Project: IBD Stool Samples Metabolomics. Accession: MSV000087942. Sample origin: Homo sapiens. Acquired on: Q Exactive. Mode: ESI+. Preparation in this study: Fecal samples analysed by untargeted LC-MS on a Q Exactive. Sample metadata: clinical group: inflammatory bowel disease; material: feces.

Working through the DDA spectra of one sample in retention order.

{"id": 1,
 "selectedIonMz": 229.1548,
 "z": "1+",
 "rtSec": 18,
 "ms2": [[58.0656, 16], [60.0812, 24], [70.0654, 86, "C4H8N+"], [72.0446, 16], [72.0810, 15], [88.0394, 17], [100.0757, 999, "C5H10NO+"], [101.0791, 24], [114.0915, 92, "C6H12NO+"], [116.0708, 74, "C5H10NO2+"], [124.0759, 13], [131.1182, 16], [142.0865, 97, "C7H12NO2+ (C4H9NO lost)"], [171.0766, 27], [171.1493, 10], [184.1085, 12], [195.0769, 14], [196.0609, 59], [212.1760, 12], [213.0873, 16], [213.1600, 47], [229.1548, 603, "precursor"]]}
Interpretation: Composition C11H21N2O3+; not identified further.
Chance of each structure: Tmap, CC(C(=O)N1CCCC1C(=O)[O-])[N+](C)(C)C as [M]+ 23%; C[N+](C)(C)CCC(=O)N1CCCC1C(=O)O as [M]+ (in silico) 3%; not listed 74%

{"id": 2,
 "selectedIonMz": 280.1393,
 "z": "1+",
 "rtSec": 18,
 "ms2": [[70.0655, 83, "C4H8N+"], [72.0811, 236, "C4H10N+"], [84.0809, 270, "C5H10N+"], [85.0285, 54, "C4H5O2+"], [97.0286, 81, "C5H5O2+"], [102.0915, 62, "C5H12NO+"], [118.0865, 181, "C5H12NO2+"], [127.0394, 54, "C6H7O3+"], [130.0866, 273, "C6H12NO2+"], [145.1340, 60], [150.0777, 207], [150.0914, 82, "C9H12NO+"], [196.0974, 237, "C10H14NO3+ (CH8O4 lost)"], [198.1131, 87, "C10H16NO3+ (CH6O4 lost)"], [216.1232, 458, "C10H18NO4+ (CH2O2 + H2O lost)"], [217.1265, 58], [234.1337, 119, "C10H20NO5+ (CH2O2 lost)"], [244.1181, 441, "C11H18NO5+ (2 H2O lost)"], [245.1215, 56], [262.1287, 999, "C11H20NO6+ (H2O lost)"], [263.1320, 117], [280.1404, 102, "precursor"]]}
Interpretation: Likely formula C11H21NO7 ([M+H]+, ion C11H22NO7+). Class: Carboxylic acids and derivatives.
Chance of each structure for C11H21NO7 [M+H]+: N-(1-Deoxy-1-fructosyl)valine, CC(C)C(NCC1(O)OC(CO)C(O)C1O)C(=O)O 15%; CC(C)C(NCC(=O)C(O)C(O)C(O)CO)C(=O)O 8%; N-(1-deoxy-fructopyranos-1-yl)-valine betaine, CC(C)C(NCC1(O)OCC(O)C(O)C1O)C(=O)O 7%; not listed 70%

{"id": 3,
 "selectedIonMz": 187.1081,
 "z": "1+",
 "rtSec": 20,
 "ms2": [[56.0500, 31], [60.0813, 54, "C3H10N+"], [70.0655, 222, "C4H8N+"], [72.0811, 517, "C4H10N+"], [84.0446, 45, "C4H6NO+"], [84.0809, 125, "C5H10N+"], [100.0758, 42, "C5H10NO+ (C3H5NO2 lost)"], [102.0551, 29], [114.0552, 68, "C5H8NO2+ (C3H7NO lost)"], [116.0708, 999, "C5H10NO2+ (C3H5NO lost)"], [117.0741, 49], [118.0864, 581, "C5H12NO2+ (C3H3NO lost)"], [128.0709, 74, "C6H10NO2+ (C2H5NO lost)"], [130.0866, 132, "C6H12NO2+ (C2H3NO lost)"], [142.0502, 256, "C6H8NO3+ (C2H7N lost)"], [142.0688, 235], [142.0866, 45, "C7H12NO2+ (CH3NO lost)"], [142.1230, 165], [143.1182, 184, "C7H15N2O+ (CO2 lost)"], [170.0450, 71], [170.1178, 29], [187.1081, 115, "precursor"]]}
Interpretation: Composition C8H15N2O3+; not identified further. Class: Carboxylic acids and derivatives. Possibly formed in the source.

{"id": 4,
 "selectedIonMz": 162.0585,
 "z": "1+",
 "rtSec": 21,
 "ms2": [[60.0809, 113, "C3H10N+"], [61.0285, 85, "C2H5O2+"], [62.9818, 215], [70.0655, 108, "C4H8N+ (C2H4O2S lost)"], [73.0110, 189, "C3H5S+ (C3H7NO2 lost)"], [73.0287, 58, "C3H5O2+ (C3H7NS lost)"], [74.0062, 120, "C2H4NS+ (C4H8O2 lost)"], [74.0603, 195, "C3H8NO+ (C3H4OS lost)"], [84.0446, 77, "C4H6NO+ (C2H6OS lost)"], [84.0809, 72, "C5H10N+ (CH2O2S lost)"], [85.0286, 222, "C4H5O2+ (C2H7NS lost)"], [97.0285, 65, "C5H5O2+ (CH7NS lost)"], [102.0552, 116, "C4H8NO2+ (C2H4S lost)"], [102.0632, 54], [103.0391, 84], [116.0531, 999, "C5H10NS+ (CH2O2 lost)"], [120.0117, 408, "C3H6NO2S+ (C3H6 lost)"], [120.0658, 180], [128.0709, 98, "C6H10NO2+ (H2S lost)"], [144.0659, 83], [145.0322, 160, "C6H9O2S+ (NH3 lost)"], [162.0590, 596, "precursor"]]}
Interpretation: Likely formula C6H11NO2S ([M+H]+, ion C6H12NO2S+). Class: Carboxylic acids and derivatives.
Chance of each structure for C6H11NO2S [M+H]+: S-allyl-L-cysteine, C=CCSCC(N)C(=O)O 31%; 6-methylthiomorpholine-3-carboxylic acid, CC1CNC(C(=O)O)CS1 4%; not listed 65%

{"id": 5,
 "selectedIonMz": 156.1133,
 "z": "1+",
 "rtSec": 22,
 "ms2": [[60.0561, 21], [70.0655, 83, "C4H8N+ (C3H6N2O lost)"], [72.0811, 29, "C4H10N+ (C3H4N2O lost)"], [84.0809, 28, "C5H10N+ (C2H4N2O lost)"], [95.0605, 34, "C5H7N2+ (C2H7NO lost)"], [96.0809, 18], [97.0078, 21], [98.0602, 26], [104.0839, 60], [106.9921, 46], [110.0715, 656, "C5H8N3+ (C2H6O lost)"], [111.0554, 21], [111.0748, 32], [114.0552, 25], [115.0868, 19], [125.0029, 62], [128.0710, 18], [137.0714, 25], [138.1030, 225, "C7H12N3+ (H2O lost)"], [140.0710, 31], [150.9690, 16], [156.1133, 999, "precursor"]]}
Interpretation: Composition C7H14N3O+; not identified further.

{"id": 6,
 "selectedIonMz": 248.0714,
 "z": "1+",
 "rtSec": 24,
 "ms2": [[69.0451, 356, "C3H5N2+"], [70.0655, 202], [72.0811, 130], [84.0446, 103], [84.0810, 61], [86.0966, 160], [96.0557, 647, "C4H6N3+"], [97.0635, 80], [102.0551, 45], [113.0170, 40, "C4H5N2S+"], [118.0865, 102], [153.0234, 59, "C5H5N4S+ (C4H5N3 lost)"], [183.1133, 129], [190.0186, 79, "C7H4N5S+ (C2H6N2 lost)"], [203.0492, 50], [207.0453, 54, "C7H7N6S+ (C2H3N lost)"], [214.0840, 67, "C9H8N7+ (H2S lost)"], [215.0916, 833, "C9H9N7+•"], [216.0955, 82], [229.1183, 65], [231.0450, 48, "C9H7N6S+ (NH3 lost)"], [248.0715, 999, "precursor"]]}
Interpretation: Likely formula C9H9N7S ([M+H]+, ion C9H10N7S+).
Chance of each structure for C9H9N7S [M+H]+: 1-methyl-3-(7H-purin-6-ylsulfanyl)pyrazol-4-amine, Cn1cc(N)c(Sc2ncnc3nc[nH]c23)n1 15%; 2-methyl-4-(7H-purin-6-ylsulfanyl)-1H-imidazol-5-amine, Cc1nc(Sc2ncnc3nc[nH]c23)c(N)[nH]1 8%; not listed 77%

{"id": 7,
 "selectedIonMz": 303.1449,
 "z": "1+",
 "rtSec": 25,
 "ms2": [[70.0655, 78, "C4H8N+"], [72.0811, 152, "C4H10N+"], [84.0446, 36], [84.0810, 67, "C5H10N+"], [86.0966, 72, "C5H12N+"], [110.0715, 999, "C5H8N3+"], [111.0748, 50], [114.0553, 40, "C5H8NO2+"], [116.0709, 85, "C5H10NO2+"], [118.0865, 114, "C5H12NO2+"], [138.0666, 44, "C6H8N3O+"], [141.0663, 81, "C6H9N2O2+"], [156.0770, 85, "C6H10N3O2+"], [157.1338, 69], [159.0766, 258, "C6H11N2O3+"], [174.1604, 99], [185.0926, 112, "C8H13N2O3+"], [187.0719, 112], [257.1400, 53, "C14H17N4O+ (CH2O2 lost)"], [285.1346, 92, "C15H17N4O2+ (H2O lost)"], [286.1404, 54], [303.1445, 113, "precursor"]]}
Interpretation: Likely formula C15H18N4O3 ([M+H]+, ion C15H19N4O3+). Class: Carboxylic acids and derivatives.
Chance of each structure for C15H18N4O3 [M+H]+: Histidinyl-Phenylalanine, NC(Cc1cnc[nH]1)C(=O)NC(Cc1ccccc1)C(=O)O 47%; not listed 53%

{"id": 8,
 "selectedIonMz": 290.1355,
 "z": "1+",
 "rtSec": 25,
 "ms2": [[70.0291, 121, "C3H4NO+"], [70.0655, 311, "C4H8N+"], [72.0811, 999, "C4H10N+"], [81.0337, 143, "C5H5O+"], [84.0810, 191, "C5H10N+"], [86.0966, 315, "C5H12N+"], [88.0394, 211, "C3H6NO2+"], [118.0865, 581, "C5H12NO2+"], [127.0506, 269, "C5H7N2O2+"], [129.1026, 320, "C6H13N2O+"], [136.0623, 490], [145.0612, 319, "C5H9N2O3+"], [145.0977, 109, "C6H13N2O2+"], [152.0571, 572], [157.1338, 209, "C8H17N2O+"], [173.0561, 281, "C6H9N2O4+"], [174.0391, 179, "C6H8NO5+"], [175.0021, 165], [175.1082, 255, "C7H15N2O3+"], [209.0925, 105, "C10H13N2O3+ (CH7NO3 lost)"], [226.1188, 371, "C10H16N3O3+ (CH2O2 + H2O lost)"], [290.1365, 123, "precursor"]]}
Interpretation: Likely formula C11H19N3O6 ([M+H]+, ion C11H20N3O6+).
Chance of each structure for C11H19N3O6 [M+H]+: Asp-Gly-Val, CC(C)C(NC(=O)CNC(=O)C(N)CC(=O)O)C(=O)O 49%; not listed 51%

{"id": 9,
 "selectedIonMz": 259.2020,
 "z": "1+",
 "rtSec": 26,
 "ms2": [[70.0656, 153, "C4H8N+"], [72.0812, 171, "C4H10N+"], [84.0446, 159, "C4H6NO+"], [84.0810, 795, "C5H10N+"], [86.0600, 56, "C4H8NO+"], [86.0966, 783, "C5H12N+"], [102.0552, 57, "C4H8NO2+"], [115.0869, 228, "C5H11N2O+"], [116.0708, 87, "C5H10NO2+"], [118.0866, 109, "C5H12NO2+"], [126.0917, 71, "C7H12NO+"], [127.0506, 209, "C5H7N2O2+"], [129.1026, 168, "C6H13N2O+"], [130.0502, 177, "C5H8NO3+"], [130.0867, 367, "C6H12NO2+"], [143.0819, 122, "C6H11N2O2+"], [144.0658, 67, "C6H10NO3+"], [147.0767, 67, "C5H11N2O3+"], [147.1133, 92, "C6H15N2O2+"], [148.0609, 143], [243.1708, 64, "C12H23N2O3+ (CH4 lost)"], [259.2020, 999, "precursor"]]}
Interpretation: Composition C13H27N2O3+; not identified further. Class: Carboxylic acids and derivatives.

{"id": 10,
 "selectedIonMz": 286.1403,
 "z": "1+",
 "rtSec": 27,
 "ms2": [[70.0655, 711, "C4H8N+"], [72.0811, 607, "C4H10N+"], [84.0446, 35], [84.0809, 103, "C5H10N+"], [86.0966, 58, "C5H12N+"], [110.0716, 33], [112.0759, 999, "C6H10NO+"], [113.0792, 62], [116.0708, 78, "C5H10NO2+"], [126.0918, 50, "C7H12NO+"], [129.1025, 34], [130.0867, 34], [140.0710, 664, "C7H10NO2+"], [141.0744, 55], [142.0866, 49, "C7H12NO2+"], [153.0409, 60], [154.0864, 31], [157.0972, 53, "C7H13N2O2+"], [171.1494, 401, "C9H19N2O+"], [189.1238, 59, "C8H17N2O3+ (C4H3NO2 lost)"], [199.1448, 126, "C10H19N2O2+ (C2HNO3 lost)"], [286.1401, 85, "precursor"]]}
Interpretation: Likely formula C12H19N3O5 ([M+H]+, ion C12H20N3O5+). Class: Carboxylic acids and derivatives.
Chance of each structure for C12H19N3O5 [M+H]+: CC(=O)N1CCCC1C(=O)NC(CCC(N)=O)C(=O)O (in silico) 9%; CC(=O)N1CCCC1CC(=O)NCC(=O)NCC(=O)O (in silico) 3%; CC(=O)N1CCCC1C(=O)NC(CCC(=O)O)C(N)=O (in silico) 3%; not listed 85%

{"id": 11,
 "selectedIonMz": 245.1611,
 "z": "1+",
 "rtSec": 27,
 "ms2": [[70.0655, 224, "C4H8N+"], [72.0811, 999, "C4H10N+"], [74.0967, 117, "C4H12N+"], [84.0446, 410, "C4H6NO+"], [84.0809, 116, "C5H10N+"], [86.0966, 239, "C5H12N+"], [102.0552, 47, "C4H8NO2+"], [116.0709, 131, "C5H10NO2+"], [118.0865, 801, "C5H12NO2+"], [130.0503, 188, "C5H8NO3+"], [132.0659, 264, "C5H10NO3+"], [143.1184, 56, "C7H15N2O+"], [156.1021, 50, "C8H14NO2+ (C2H7N3O lost)"], [158.0925, 70, "C6H12N3O2+ (C4H9NO lost)"], [183.1132, 74, "C9H15N2O2+ (CH6N2O lost)"], [184.0973, 237, "C9H14NO3+ (CH7N3 lost)"], [186.1128, 54, "C9H16NO3+ (CH5N3 lost)"], [227.1026, 58], [228.1346, 74, "C10H18N3O3+ (NH3 lost)"], [229.1185, 63], [230.1026, 172], [245.1611, 227, "precursor"]]}
Interpretation: Likely formula C10H20N4O3 ([M+H]+, ion C10H21N4O3+). Class: Carboxylic acids and derivatives.

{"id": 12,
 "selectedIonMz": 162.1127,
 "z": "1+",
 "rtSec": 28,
 "ms2": [[56.0500, 560, "C3H6N+"], [58.0656, 796, "C3H8N+"], [61.0111, 80], [61.0289, 104, "C2H5O2+"], [69.0338, 57, "C4H5O+ (C3H11NO2 lost)"], [73.0287, 68, "C3H5O2+ (C4H11NO lost)"], [74.0239, 160, "C2H4NO2+ (C5H12O lost)"], [74.0603, 461, "C3H8NO+ (C4H8O2 lost)"], [84.0445, 105, "C4H6NO+ (C3H10O2 lost)"], [84.9598, 64], [85.0286, 152, "C4H5O2+ (C3H11NO lost)"], [102.0551, 999, "C4H8NO2+ (C3H8O lost)"], [103.0391, 69, "C4H7O3+ (C3H9N lost)"], [104.0530, 299], [116.0532, 88], [116.0708, 84, "C5H10NO2+ (C2H6O lost)"], [116.1072, 647, "C6H14NO+ (CH2O2 lost)"], [128.0708, 54, "C6H10NO2+ (CH6O lost)"], [145.0321, 54], [145.0763, 120], [147.0477, 154], [162.1126, 450, "precursor"]]}
Interpretation: Composition C7H16NO3+; not identified further. Class: Carboxylic acids and derivatives.
